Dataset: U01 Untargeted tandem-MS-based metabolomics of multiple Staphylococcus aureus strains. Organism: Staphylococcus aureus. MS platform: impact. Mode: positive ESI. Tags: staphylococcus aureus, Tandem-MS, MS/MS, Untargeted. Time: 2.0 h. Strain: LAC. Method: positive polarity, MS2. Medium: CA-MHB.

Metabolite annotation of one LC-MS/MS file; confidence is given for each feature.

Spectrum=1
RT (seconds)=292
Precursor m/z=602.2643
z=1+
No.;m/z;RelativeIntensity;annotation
1;217.1328;100;C13H17N2O+
2;245.1264;38;C14H17N2O2+
3;340.1318;28;
4;116.0697;16;C5H10NO2+
5;218.1359;16;
6;360.1910;14;
7;167.0816;11;C8H11N2O2+
8;263.1380;8;C14H19N2O3+
9;257.0959;8;
10;459.2055;6;
Assignment: Ion C29H40N5O7S+, likely [M+H]+ of C29H39N5O7S; structure open. (p = 0.96).
Chance of each structure for C29H39N5O7S [M+H]+: CSCCC(NC(=O)C1CCC(=O)N1)C(=O)N1CCCC1C(=O)NC(Cc1ccccc1)C(=O)N1CCCC1C(=O)O (in silico) (0.22); other (0.78)

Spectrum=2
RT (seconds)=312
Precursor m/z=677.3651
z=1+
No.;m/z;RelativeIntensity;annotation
1;376.2215;100;
2;183.1486;89;C10H19N2O+
3;211.1438;74;C11H19N2O2+
4;155.0805;40;C7H11N2O2+
5;302.1478;23;C16H20N3O3+
6;284.1383;23;C16H18N3O2+
7;229.1532;21;C11H21N2O3+
8;217.1322;18;C13H17N2O+
9;377.2249;17;
10;127.0858;17;C6H11N2O+
Assignment: Ion C36H49N6O7+, likely [M+H]+ of C36H48N6O7; structure open. Class: Polypeptides. (p = 0.97)

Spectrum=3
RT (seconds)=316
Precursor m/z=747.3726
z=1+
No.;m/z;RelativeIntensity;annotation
1;233.1274;100;C13H17N2O2+
2;261.1225;51;C14H17N2O3+
3;376.1851;32;
4;469.2417;17;
5;234.1307;15;
6;372.1894;10;C20H26N3O4+
7;279.1331;9;
8;377.1886;8;
9;262.1248;7;
10;604.3107;6;
Assignment: Ion C39H51N6O9+, likely [M+H]+ of C39H50N6O9; structure open. Class: Polypeptides. (p = 0.96)

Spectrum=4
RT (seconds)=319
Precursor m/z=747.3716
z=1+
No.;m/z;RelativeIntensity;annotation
1;233.1280;100;C13H17N2O2+
2;261.1230;45;C14H17N2O3+
3;376.1867;31;
4;469.2439;15;
5;234.1306;14;
6;372.1917;11;
7;279.1332;9;
8;262.1267;8;
9;604.3147;6;
10;377.1898;6;
Assignment: Ion C39H51N6O9+, likely [M+H]+ of C39H50N6O9; structure open. Class: Polypeptides. (p = 0.96).
Chance of each structure for C39H50N6O9 [M+H]+: CC(C)CC(NC(=O)C(Cc1ccccc1)NC(=O)C1CCC(=O)N1)C(=O)N1CCCC1C(=O)NC(Cc1ccc(O)cc1)C(=O)N1CCCC1C(=O)O (in silico) (0.18); other (0.82)

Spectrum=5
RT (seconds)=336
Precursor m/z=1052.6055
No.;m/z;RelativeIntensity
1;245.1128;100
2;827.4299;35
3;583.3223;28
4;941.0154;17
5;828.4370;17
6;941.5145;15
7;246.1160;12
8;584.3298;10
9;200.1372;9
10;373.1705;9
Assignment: No annotation.

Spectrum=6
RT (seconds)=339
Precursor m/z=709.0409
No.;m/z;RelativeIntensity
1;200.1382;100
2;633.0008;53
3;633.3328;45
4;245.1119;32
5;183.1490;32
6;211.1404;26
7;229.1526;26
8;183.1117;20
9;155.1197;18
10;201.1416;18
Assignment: Unassigned.

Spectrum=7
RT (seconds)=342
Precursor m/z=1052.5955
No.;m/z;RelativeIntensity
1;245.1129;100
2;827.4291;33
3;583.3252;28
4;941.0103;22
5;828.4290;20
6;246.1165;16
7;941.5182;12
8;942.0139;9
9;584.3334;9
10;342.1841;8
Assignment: Not annotated.

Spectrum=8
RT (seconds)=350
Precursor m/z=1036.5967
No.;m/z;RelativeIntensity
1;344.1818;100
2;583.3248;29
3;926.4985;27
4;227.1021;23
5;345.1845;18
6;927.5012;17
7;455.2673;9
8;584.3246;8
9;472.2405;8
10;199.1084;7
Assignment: Not annotated.

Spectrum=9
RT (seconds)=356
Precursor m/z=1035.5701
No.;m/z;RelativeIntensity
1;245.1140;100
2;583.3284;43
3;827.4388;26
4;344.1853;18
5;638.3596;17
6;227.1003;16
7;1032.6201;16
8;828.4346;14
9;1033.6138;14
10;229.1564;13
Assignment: Not annotated.

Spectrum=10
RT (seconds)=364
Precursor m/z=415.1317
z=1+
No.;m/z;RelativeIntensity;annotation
1;171.0440;100;C11H7O2+
2;199.0751;94;
3;181.0648;18;C13H9O+
4;256.0966;15;
5;200.0795;10;
6;172.0469;10;
7;182.0607;6;C9H12NOS+
8;228.0665;4;
9;239.1172;4;C15H15N2O+ (loss of C6H8O4S)
10;183.0695;3;
Assignment: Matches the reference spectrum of nafcillin. Formula C21H22N2O5S, ion [M+H]+, structure CCOc1ccc2ccccc2c1C(=O)NC1C(=O)N2C1SC(C)(C)C2C(=O)O. Class: Organic acids and derivatives > Carboxylic acids and derivatives.

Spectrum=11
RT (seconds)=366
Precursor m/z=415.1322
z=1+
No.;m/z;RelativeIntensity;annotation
1;171.0438;100;
2;199.0767;74;C10H15O2S+
3;256.0966;25;
4;200.0772;16;
5;181.0634;13;
6;182.0651;11;
7;239.1177;11;
8;172.0491;6;
9;228.0713;5;
10;171.0838;4;
Assignment: [M+H]+ of C21H22N2O5S. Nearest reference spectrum nafcillin, CCOc1ccc2ccccc2c1C(=O)NC1C(=O)N2C1SC(C)(C)C2C(=O)O; the fit is partial, so an isomer is as likely. Class: Organic acids and derivatives > Carboxylic acids and derivatives.
